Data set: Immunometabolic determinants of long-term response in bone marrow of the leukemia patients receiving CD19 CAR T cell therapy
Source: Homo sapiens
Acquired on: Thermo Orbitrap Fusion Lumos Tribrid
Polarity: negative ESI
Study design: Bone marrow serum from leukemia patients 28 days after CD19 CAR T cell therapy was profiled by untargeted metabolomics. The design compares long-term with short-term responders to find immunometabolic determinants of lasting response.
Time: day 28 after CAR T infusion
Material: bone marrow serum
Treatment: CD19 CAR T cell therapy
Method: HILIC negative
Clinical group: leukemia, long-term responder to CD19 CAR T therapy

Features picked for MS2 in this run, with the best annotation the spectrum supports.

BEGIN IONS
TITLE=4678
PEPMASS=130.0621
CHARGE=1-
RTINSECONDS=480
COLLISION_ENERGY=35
41.014 272
88.040 999 C3H6NO2- loss of CH2N2
END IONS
The ion is C4H8N3O2-. Class: Carboxylic acids and derivatives. Estimated probability 1.00.

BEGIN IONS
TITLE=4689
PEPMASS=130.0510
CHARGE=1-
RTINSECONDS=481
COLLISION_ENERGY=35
41.014 267
88.040 999 C3H6NO2- loss of C2H2O
130.050 43 C5H8NO3- precursor
END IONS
The ion is C5H8NO3-. Estimated probability 0.97.

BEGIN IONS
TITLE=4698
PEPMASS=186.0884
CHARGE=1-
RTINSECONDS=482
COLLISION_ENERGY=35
40.019 290 C2H2N-
41.014 154
41.998 999 CNO-
42.960 41
45.016 42
50.916 40
54.035 78 C3H4N-
57.045 469 C2H5N2-
58.029 160 C2H4NO-
79.969 49
83.061 166 C4H7N2-
84.045 322 C4H6NO-
88.040 105 C3H6NO2- loss of C4H6N2O
97.040 210 C4H5N2O- loss of C3H7NO2
101.072 330 C4H9N2O- loss of C3H3NO2
109.040 122 C5H5N2O- loss of C2H7NO2
127.051 92 C5H7N2O2- loss of C2H5NO
128.035 50 C5H6NO3- loss of C2H6N2
161.146 42
168.077 108 C7H10N3O2- loss of H2O
END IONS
C7H12N3O3-; most likely C7H13N3O3 as [M-H]-. No structure assigned. Class: Carboxylic acids and derivatives. Estimated probability 0.99.
Ranked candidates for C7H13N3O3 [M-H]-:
  8% 5-amino-2-(1-aminoethylideneamino)-5-oxopentanoic acid, CC(N)=NC(CCC(N)=O)C(=O)O
  6% CC(=N)NC(=O)CCC(N)C(=O)O (in silico)
  3% CC(N)=NCC(=O)NC(C)C(=O)O (in silico)
  83% not listed

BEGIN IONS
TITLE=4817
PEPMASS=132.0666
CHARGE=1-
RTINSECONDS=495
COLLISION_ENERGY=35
41.998 244 CNO- loss of C4H10O2
43.970 129
62.948 115
84.045 220 C4H6NO- loss of CH4O2
86.061 618 C4H8NO- loss of CH2O2
99.926 110
102.112 100
114.019 155
114.056 140 C5H8NO2- loss of H2O
130.050 111
132.066 999 C5H10NO3- precursor
END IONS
The ion is C5H10NO3-. Estimated probability 1.00.

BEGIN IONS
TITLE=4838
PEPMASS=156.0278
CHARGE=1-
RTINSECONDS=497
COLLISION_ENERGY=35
59.013 365 C2H3O2- loss of C2H4NNaO2
60.017 96
74.024 999 C2H4NO2- loss of C2H3NaO2
END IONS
The ion is C4H7NNaO4-. This ion alone may not settle the call. Estimated probability 0.90.
